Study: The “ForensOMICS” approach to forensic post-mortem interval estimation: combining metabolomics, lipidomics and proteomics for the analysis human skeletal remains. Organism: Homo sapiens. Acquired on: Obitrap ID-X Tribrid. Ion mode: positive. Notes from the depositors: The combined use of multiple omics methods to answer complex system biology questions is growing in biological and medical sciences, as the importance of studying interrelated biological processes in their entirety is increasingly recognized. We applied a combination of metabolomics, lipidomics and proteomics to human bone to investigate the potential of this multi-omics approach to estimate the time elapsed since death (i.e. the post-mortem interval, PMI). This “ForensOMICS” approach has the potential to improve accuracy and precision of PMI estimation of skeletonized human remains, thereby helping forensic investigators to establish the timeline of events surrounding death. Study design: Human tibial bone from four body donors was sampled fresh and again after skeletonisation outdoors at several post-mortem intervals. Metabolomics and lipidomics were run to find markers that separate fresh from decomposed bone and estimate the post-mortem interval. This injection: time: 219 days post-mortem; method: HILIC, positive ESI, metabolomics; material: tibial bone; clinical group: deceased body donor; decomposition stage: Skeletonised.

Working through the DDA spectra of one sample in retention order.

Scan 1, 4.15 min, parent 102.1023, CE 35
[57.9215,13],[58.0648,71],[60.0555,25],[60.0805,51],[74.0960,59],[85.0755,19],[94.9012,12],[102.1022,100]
C4H12N3+; most likely C4H11N3 as [M+H]+. No structure assigned. Likely class: Organonitrogen compounds. Estimated probability 0.94.
Peaks: m/z 102.1022 C4H12N3+ (precursor); m/z 85.0755 C4H9N2+ loss of NH3; m/z 60.0805 C3H10N+ loss of CH2N2; m/z 58.0648 C3H8N+ loss of CH4N2
Structure candidates for C4H11N3 [M+H]+, most likely first: 2-propylguanidine, CCCN=C(N)N: 0.08; N-amino-N'-propylmethanimidamide, CCCN=CNN: 0.04; something else: 0.88

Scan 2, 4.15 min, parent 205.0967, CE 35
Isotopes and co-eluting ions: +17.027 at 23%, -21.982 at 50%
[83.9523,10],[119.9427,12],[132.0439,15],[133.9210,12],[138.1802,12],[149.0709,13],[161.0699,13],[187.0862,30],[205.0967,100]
Composition C11H13N2O2+; not identified further. Estimated probability 1.00.
Peaks: m/z 205.0967 C11H13N2O2+ (precursor); m/z 187.0862 C11H11N2O+ loss of H2O; m/z 161.0699 C9H9N2O+ loss of C2H4O; m/z 149.0709 C8H9N2O+ loss of C3H4O; m/z 132.0439 C8H6NO+ loss of C3H7NO

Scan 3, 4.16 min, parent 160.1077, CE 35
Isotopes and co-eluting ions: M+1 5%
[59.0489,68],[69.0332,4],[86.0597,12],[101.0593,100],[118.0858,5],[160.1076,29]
C6H14N3O2+; most likely C6H13N3O2 as [M+H]+. No structure assigned. Likely class: Carboxylic acids and derivatives. Estimated probability 1.00.
Peaks: m/z 160.1076 C6H14N3O2+ (precursor); m/z 118.0858 C5H12NO2+ loss of CH2N2; m/z 101.0593 C5H9O2+ loss of CH5N3; m/z 86.0597 C4H8NO+ loss of C2H6N2O; m/z 69.0332 C4H5O+ loss of C2H9N3O; m/z 59.0489 C3H7O+
Structure candidates for C6H13N3O2 [M+H]+, most likely first: Guanidinobutyric acid methyl ester, COC(=O)CCCNC(=N)N: 0.49; something else: 0.51

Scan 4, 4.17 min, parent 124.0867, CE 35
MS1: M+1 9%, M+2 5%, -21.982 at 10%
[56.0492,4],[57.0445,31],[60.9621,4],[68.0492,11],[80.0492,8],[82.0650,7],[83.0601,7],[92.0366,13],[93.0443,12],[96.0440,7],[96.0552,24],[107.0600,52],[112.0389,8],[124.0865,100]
Composition C6H10N3+; not identified further. Estimated probability 1.00.
Peaks: m/z 124.0865 C6H10N3+ (precursor); m/z 107.0600 C6H7N2+ loss of NH3; m/z 96.0552 C4H6N3+ loss of C2H4; m/z 93.0443 C5H5N2+ loss of CH5N; m/z 92.0366 C5H4N2+•; m/z 83.0601 C4H7N2+ loss of C2H3N; m/z 82.0650 C5H8N+ loss of CH2N2; m/z 80.0492 C5H6N+ loss of CH4N2; m/z 68.0492 C4H6N+ loss of C2H4N2; m/z 57.0445 C2H5N2+ loss of C4H5N; m/z 56.0492 C3H6N+ loss of C3H4N2

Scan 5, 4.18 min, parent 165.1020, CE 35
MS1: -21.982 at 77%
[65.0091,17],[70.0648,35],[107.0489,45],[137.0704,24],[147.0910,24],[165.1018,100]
C9H13N2O+; most likely C9H12N2O as [M+H]+. No structure assigned. Estimated probability 0.79.
Peaks: m/z 165.1018 C9H13N2O+ (precursor); m/z 147.0910 C9H11N2+ loss of H2O; m/z 137.0704 C7H9N2O+ loss of C2H4; m/z 107.0489 C7H7O+ loss of C2H6N2; m/z 70.0648 C4H8N+ loss of C5H5NO
Structure candidates for C9H12N2O [M+H]+, most likely first: 2-hydroxy-N'-methyl-2-phenylethanimidamide, CN=C(N)C(O)c1ccccc1: 0.07; (3-methyl-1,8a-dihydroimidazo[1,2-a]pyridin-2-yl)methanol, CC1=C(CO)NC2C=CC=CN12: 0.04; something else: 0.89

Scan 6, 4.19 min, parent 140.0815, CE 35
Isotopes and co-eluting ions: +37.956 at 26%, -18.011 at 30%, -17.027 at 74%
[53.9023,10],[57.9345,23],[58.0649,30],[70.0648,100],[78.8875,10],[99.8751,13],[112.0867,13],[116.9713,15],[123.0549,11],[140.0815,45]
Composition C6H10N3O+; not identified further. Estimated probability 1.00.
Peaks: m/z 140.0815 C6H10N3O+ (precursor); m/z 123.0549 C6H7N2O+ loss of NH3; m/z 112.0867 C5H10N3+ loss of CO; m/z 70.0648 C4H8N+ loss of C2H2N2O; m/z 58.0649 C3H8N+ loss of C3H2N2O

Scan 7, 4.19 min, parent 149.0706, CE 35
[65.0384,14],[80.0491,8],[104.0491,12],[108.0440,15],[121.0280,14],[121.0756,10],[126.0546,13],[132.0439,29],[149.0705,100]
Composition C8H9N2O+; not identified further. Estimated probability 1.00.
Peaks: m/z 149.0705 C8H9N2O+ (precursor); m/z 132.0439 C8H6NO+ loss of NH3; m/z 121.0756 C7H9N2+ loss of CO; m/z 108.0440 C6H6NO+ loss of C2H3N; m/z 104.0491 C7H6N+ loss of CH3NO; m/z 80.0491 C5H6N+ loss of C3H3NO; m/z 65.0384 C5H5+ loss of C3H4N2O

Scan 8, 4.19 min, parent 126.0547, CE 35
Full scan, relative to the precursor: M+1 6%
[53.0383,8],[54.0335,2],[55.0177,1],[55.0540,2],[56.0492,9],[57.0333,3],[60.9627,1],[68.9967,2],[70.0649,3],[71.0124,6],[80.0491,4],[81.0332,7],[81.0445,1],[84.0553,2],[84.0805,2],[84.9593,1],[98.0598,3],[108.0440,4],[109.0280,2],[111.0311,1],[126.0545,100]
Composition C6H8NO2+; not identified further. Estimated probability 1.00.
Peaks: m/z 126.0545 C6H8NO2+ (precursor); m/z 111.0311 C5H5NO2+•; m/z 109.0280 C6H5O2+ loss of NH3; m/z 108.0440 C6H6NO+ loss of H2O; m/z 98.0598 C5H8NO+ loss of CO; m/z 81.0332 C5H5O+ loss of CH3NO; m/z 80.0491 C5H6N+ loss of CH2O2; m/z 71.0124 C3H3O2+ loss of C3H5N; m/z 70.0649 C4H8N+ loss of C2O2; m/z 68.9967 C3HO2+ loss of C3H7N; m/z 57.0333 C3H5O+ loss of C3H3NO; m/z 56.0492 C3H6N+ loss of C3H2O2; m/z 55.0540 C4H7+ loss of C2HNO2; m/z 55.0177 C3H3O+ loss of C3H5NO; m/z 54.0335 C3H4N+ loss of C3H4O2; m/z 53.0383 C4H5+ loss of C2H3NO2

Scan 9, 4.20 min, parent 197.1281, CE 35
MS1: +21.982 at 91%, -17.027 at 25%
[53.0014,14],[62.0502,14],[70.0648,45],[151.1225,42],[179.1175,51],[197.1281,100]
C10H17N2O2+; most likely C10H16N2O2 as [M+H]+. No structure assigned. Estimated probability 0.83.
Peaks: m/z 197.1281 C10H17N2O2+ (precursor); m/z 179.1175 C10H15N2O+ loss of H2O; m/z 151.1225 C9H15N2+ loss of CH2O2; m/z 70.0648 C4H8N+; m/z 53.0014 C3HO+

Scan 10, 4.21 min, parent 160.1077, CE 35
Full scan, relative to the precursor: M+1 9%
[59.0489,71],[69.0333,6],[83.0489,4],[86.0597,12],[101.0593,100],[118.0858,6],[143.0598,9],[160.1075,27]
C6H14N3O2+; most likely C6H13N3O2 as [M+H]+. No structure assigned. Likely class: Carboxylic acids and derivatives. Estimated probability 1.00.
Peaks: m/z 160.1075 C6H14N3O2+ (precursor); m/z 118.0858 C5H12NO2+ loss of CH2N2; m/z 101.0593 C5H9O2+ loss of CH5N3; m/z 86.0597 C4H8NO+ loss of C2H6N2O; m/z 83.0489 C5H7O+ loss of CH7N3O; m/z 69.0333 C4H5O+ loss of C2H9N3O; m/z 59.0489 C3H7O+
Structure candidates for C6H13N3O2 [M+H]+, most likely first: Guanidinobutyric acid methyl ester, COC(=O)CCCNC(=N)N: 0.49; something else: 0.51

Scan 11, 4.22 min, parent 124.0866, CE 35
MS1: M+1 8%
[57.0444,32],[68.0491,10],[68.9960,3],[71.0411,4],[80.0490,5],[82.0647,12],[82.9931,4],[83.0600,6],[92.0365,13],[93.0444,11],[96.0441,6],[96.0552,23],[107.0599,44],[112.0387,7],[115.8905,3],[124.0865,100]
Composition C6H10N3+; not identified further. Estimated probability 1.00.
Peaks: m/z 124.0865 C6H10N3+ (precursor); m/z 107.0599 C6H7N2+ loss of NH3; m/z 96.0552 C4H6N3+ loss of C2H4; m/z 93.0444 C5H5N2+ loss of CH5N; m/z 92.0365 C5H4N2+•; m/z 83.0600 C4H7N2+ loss of C2H3N; m/z 82.0647 C5H8N+ loss of CH2N2; m/z 80.0490 C5H6N+ loss of CH4N2; m/z 68.0491 C4H6N+ loss of C2H4N2; m/z 57.0444 C2H5N2+ loss of C4H5N

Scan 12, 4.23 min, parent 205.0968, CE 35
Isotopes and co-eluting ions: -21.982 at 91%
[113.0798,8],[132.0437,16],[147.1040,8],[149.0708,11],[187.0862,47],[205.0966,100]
C11H13N2O2+; most likely C11H12N2O2 as [M+H]+. No structure assigned. Estimated probability 0.79.
Peaks: m/z 205.0966 C11H13N2O2+ (precursor); m/z 187.0862 C11H11N2O+ loss of H2O; m/z 149.0708 C8H9N2O+ loss of C3H4O; m/z 147.1040 C10H13N+•; m/z 132.0437 C8H6NO+ loss of C3H7NO
Structure candidates for C11H12N2O2 [M+H]+, most likely first: Pegamine, O=c1nc(CCCO)[nH]c2ccccc12: 0.29; something else: 0.71
